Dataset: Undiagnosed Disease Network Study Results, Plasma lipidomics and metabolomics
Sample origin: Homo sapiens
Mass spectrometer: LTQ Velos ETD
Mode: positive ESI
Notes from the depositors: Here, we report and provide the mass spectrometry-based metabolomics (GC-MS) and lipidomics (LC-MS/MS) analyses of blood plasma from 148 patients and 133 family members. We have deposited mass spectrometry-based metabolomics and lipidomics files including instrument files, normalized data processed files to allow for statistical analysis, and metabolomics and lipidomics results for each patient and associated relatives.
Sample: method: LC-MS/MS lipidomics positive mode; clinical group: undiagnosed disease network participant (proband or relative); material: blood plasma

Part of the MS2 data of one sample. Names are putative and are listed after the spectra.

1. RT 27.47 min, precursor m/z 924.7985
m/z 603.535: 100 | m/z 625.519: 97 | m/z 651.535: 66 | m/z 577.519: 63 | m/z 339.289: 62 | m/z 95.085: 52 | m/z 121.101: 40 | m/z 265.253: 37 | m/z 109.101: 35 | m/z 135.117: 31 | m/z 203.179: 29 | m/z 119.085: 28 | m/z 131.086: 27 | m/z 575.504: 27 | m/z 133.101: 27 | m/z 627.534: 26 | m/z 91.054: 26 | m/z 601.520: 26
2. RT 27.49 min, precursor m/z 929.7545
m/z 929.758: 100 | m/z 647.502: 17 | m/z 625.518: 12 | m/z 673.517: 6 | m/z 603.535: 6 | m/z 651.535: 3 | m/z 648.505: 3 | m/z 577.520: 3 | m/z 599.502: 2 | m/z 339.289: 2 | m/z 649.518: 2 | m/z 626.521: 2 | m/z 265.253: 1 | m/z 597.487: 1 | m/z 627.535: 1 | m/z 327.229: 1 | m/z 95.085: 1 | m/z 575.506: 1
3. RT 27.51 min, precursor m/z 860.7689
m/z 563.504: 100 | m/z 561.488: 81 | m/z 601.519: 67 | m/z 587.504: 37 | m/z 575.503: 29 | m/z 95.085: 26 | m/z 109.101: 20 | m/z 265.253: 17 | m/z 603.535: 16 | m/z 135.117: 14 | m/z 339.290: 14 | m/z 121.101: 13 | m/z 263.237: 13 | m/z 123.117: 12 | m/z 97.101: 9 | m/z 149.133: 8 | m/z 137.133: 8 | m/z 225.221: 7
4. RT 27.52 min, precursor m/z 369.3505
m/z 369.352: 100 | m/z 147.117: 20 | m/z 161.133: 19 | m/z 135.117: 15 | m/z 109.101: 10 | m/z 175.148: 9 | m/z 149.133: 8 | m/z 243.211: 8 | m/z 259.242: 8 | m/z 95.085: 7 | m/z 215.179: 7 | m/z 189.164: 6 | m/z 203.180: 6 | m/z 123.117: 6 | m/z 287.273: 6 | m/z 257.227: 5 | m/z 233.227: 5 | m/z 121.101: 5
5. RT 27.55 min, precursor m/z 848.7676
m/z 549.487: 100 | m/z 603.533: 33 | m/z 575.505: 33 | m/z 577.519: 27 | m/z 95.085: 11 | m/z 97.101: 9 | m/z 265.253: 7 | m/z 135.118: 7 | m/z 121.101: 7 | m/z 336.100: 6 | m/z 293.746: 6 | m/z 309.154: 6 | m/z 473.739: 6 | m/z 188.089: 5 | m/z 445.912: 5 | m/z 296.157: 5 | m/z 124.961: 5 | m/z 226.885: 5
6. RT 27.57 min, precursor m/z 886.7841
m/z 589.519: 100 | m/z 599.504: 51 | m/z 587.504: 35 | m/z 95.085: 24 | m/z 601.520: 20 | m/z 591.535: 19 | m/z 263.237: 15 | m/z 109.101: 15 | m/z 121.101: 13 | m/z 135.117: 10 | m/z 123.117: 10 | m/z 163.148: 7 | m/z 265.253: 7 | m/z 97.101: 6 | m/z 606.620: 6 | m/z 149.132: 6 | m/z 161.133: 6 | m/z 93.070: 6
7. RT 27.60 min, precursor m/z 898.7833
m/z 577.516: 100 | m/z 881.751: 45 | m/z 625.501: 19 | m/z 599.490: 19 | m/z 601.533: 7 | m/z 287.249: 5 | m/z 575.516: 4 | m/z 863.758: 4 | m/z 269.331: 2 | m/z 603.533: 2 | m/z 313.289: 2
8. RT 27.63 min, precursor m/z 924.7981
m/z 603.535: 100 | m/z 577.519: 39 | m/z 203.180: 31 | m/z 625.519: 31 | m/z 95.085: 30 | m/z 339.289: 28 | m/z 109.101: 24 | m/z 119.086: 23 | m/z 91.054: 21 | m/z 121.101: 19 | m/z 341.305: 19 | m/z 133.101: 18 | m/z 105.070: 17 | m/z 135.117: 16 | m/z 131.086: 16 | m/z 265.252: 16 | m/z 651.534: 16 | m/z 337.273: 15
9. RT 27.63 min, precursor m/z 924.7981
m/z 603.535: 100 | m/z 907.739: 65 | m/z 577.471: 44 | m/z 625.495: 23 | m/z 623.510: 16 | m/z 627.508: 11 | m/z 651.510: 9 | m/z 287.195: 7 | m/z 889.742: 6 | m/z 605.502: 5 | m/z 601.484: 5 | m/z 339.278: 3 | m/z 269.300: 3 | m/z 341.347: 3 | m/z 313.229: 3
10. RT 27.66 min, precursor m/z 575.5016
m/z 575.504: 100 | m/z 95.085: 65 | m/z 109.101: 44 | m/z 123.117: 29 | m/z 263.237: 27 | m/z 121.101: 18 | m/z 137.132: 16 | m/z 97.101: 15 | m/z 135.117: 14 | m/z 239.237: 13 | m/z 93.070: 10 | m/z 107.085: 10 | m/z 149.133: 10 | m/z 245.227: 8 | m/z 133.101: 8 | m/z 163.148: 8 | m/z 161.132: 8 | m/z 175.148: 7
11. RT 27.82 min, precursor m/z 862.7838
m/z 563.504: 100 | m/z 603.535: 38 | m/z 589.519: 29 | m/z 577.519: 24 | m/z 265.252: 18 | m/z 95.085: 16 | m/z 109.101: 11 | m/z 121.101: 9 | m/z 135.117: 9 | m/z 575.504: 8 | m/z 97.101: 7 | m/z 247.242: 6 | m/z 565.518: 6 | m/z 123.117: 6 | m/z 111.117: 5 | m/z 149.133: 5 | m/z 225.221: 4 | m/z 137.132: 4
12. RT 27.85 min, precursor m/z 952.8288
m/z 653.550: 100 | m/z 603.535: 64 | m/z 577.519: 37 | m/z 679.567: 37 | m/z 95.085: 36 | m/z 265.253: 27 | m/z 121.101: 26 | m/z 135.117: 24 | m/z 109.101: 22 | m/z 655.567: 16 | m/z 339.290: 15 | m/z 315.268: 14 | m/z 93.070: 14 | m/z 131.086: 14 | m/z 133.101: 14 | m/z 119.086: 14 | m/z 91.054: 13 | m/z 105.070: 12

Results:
1 (924.7985): triacylglycerol; TG 56:6; C59H102O6; [M+NH4]+. Sum composition; the individual chains are not resolved.
Peak assignments: 91.054 C7H7+ | 95.085 C7H11+ | 109.101 C8H13+ | 119.085 C9H11+ | 121.101 C9H13+ | 131.086 C10H11+ | 133.101 C10H13+ | 135.117 C10H15+ | 203.179 C15H23+ | 265.253 C18H33O+ | 339.289 C21H39O3+ | 575.504 C37H67O4+ | 577.519 C37H69O4+ | 601.520 C39H69O4+ | 603.535 C39H71O4+ | 625.519 C41H69O4+ | 627.534 C41H71O4+ | 651.535 C43H71O4+
2 (929.7545): Ion formula probably C59H102NaO6+.
Peak assignments: 95.085 C7H11+ | 265.253 C18H33O+ | 327.229 C20H32NaO2+ | 339.289 C21H39O3+ | 577.520 C37H69O4+ | 603.535 C39H71O4+ | 651.535 C43H71O4+ | 673.517 C43H70NaO4+ | 929.758 precursor
3 (860.7689): [M+NH4]+ of TG 51:3, C54H98O6 (rule-based lipid annotation).
Peak assignments: 95.085 C7H11+ | 97.101 C7H13+ | 109.101 C8H13+ | 121.101 C9H13+ | 123.117 C9H15+ | 135.117 C10H15+ | 137.133 C10H17+ | 149.133 C11H17+ | 225.221 C15H29O+ | 263.237 C18H31O+ | 265.253 C18H33O+ | 339.290 C21H39O3+ | 561.488 C36H65O4+ | 563.504 C36H67O4+ | 575.503 C37H67O4+ | 587.504 C38H67O4+ | 601.519 C39H69O4+ | 603.535 C39H71O4+
4 (369.3505): Composition C27H45+; not identified further. Likely class: Steroids and steroid derivatives.
Peak assignments: 95.085 C7H11+ | 109.101 C8H13+ | 121.101 C9H13+ | 123.117 C9H15+ | 135.117 C10H15+ | 147.117 C11H15+ | 149.133 C11H17+ | 161.133 C12H17+ | 175.148 C13H19+ (C14H26 lost) | 189.164 C14H21+ (C13H24 lost) | 203.180 C15H23+ (C12H22 lost) | 215.179 C16H23+ (C11H22 lost) | 233.227 C17H29+ (C10H16 lost) | 243.211 C18H27+ (C9H18 lost) | 257.227 C19H29+ (C8H16 lost) | 259.242 C19H31+ (C8H14 lost) | 287.273 C21H35+ (C6H10 lost) | 369.352 precursor
5 (848.7676): triacylglycerol; TG 50:2; C53H98O6; [M+NH4]+.
Peak assignments: 95.085 C7H11+ | 97.101 C7H13+ | 121.101 C9H13+ | 135.118 C10H15+ | 265.253 C18H33O+ | 549.487 C35H65O4+ | 575.505 C37H67O4+ | 577.519 C37H69O4+ | 603.533 C39H71O4+
6 (886.7841): Lipid: TG 53:4 (C56H100O6, [M+NH4]+).
Peak assignments: 93.070 C7H9+ | 95.085 C7H11+ | 97.101 C7H13+ | 109.101 C8H13+ | 121.101 C9H13+ | 123.117 C9H15+ | 135.117 C10H15+ | 149.132 C11H17+ | 161.133 C12H17+ | 163.148 C12H19+ | 263.237 C18H31O+ | 265.253 C18H33O+ | 587.504 C38H67O4+ | 589.519 C38H69O4+ | 591.535 C38H71O4+ | 599.504 C39H67O4+ | 601.520 C39H69O4+ | 606.620 C40H80NO2+
7 (898.7833): Likely formula C57H100O6 ([M+NH4]+, ion C57H104NO6+). Likely class: Glycerolipids.
Peak assignments: 577.516 C37H69O4+ | 599.490 C38H65NO4+•
8 (924.7981): Lipid: TG 56:6 (C59H102O6, [M+NH4]+).
Peak assignments: 91.054 C7H7+ | 95.085 C7H11+ | 105.070 C8H9+ | 109.101 C8H13+ | 119.086 C9H11+ | 121.101 C9H13+ | 131.086 C10H11+ | 133.101 C10H13+ | 135.117 C10H15+ | 203.180 C15H23+ | 265.252 C18H33O+ | 337.273 C21H37O3+ | 339.289 C21H39O3+ | 341.305 C21H41O3+ | 577.519 C37H69O4+ | 603.535 C39H71O4+ | 625.519 C41H69O4+ | 651.534 C43H71O4+
9 (924.7981): Composition C59H106NO6+; not identified further. Likely class: Glycerolipids. Estimated probability 1.00.
Peak assignments: 577.471 C35H63NO5+• | 601.484 C38H65O5+ | 603.535 C39H71O4+ | 623.510 C37H69NO6+•
10 (575.5016): Composition C37H67O4+; not identified further. Likely class: Glycerolipids. Estimated probability 0.99.
Peak assignments: 93.070 C7H9+ | 95.085 C7H11+ | 97.101 C7H13+ | 107.085 C8H11+ | 109.101 C8H13+ | 121.101 C9H13+ | 123.117 C9H15+ | 133.101 C10H13+ | 135.117 C10H15+ | 137.132 C10H17+ | 149.133 C11H17+ | 161.132 C12H17+ | 163.148 C12H19+ | 175.148 C13H19+ | 239.237 C16H31O+ | 245.227 C18H29+ | 263.237 C18H31O+ | 575.504 precursor
11 (862.7838): [M+NH4]+ of TG 51:2, C54H100O6 (rule-based lipid annotation).
Peak assignments: 95.085 C7H11+ | 97.101 C7H13+ | 109.101 C8H13+ | 111.117 C8H15+ | 121.101 C9H13+ | 123.117 C9H15+ | 135.117 C10H15+ | 149.133 C11H17+ | 225.221 C15H29O+ | 247.242 C18H31+ | 265.252 C18H33O+ | 563.504 C36H67O4+ | 565.518 C36H69O4+ | 575.504 C37H67O4+ | 577.519 C37H69O4+ | 589.519 C38H69O4+ | 603.535 C39H71O4+
12 (952.8288): Lipid: TG 58:6 (C61H106O6, [M+NH4]+).
Peak assignments: 91.054 C7H7+ | 93.070 C7H9+ | 95.085 C7H11+ | 105.070 C8H9+ | 109.101 C8H13+ | 119.086 C9H11+ | 121.101 C9H13+ | 131.086 C10H11+ | 133.101 C10H13+ | 135.117 C10H15+ | 265.253 C18H33O+ | 315.268 C22H35O+ | 339.290 C21H39O3+ | 577.519 C37H69O4+ | 603.535 C39H71O4+ | 653.550 C43H73O4+ | 655.567 C43H75O4+ | 679.567 C45H75O4+
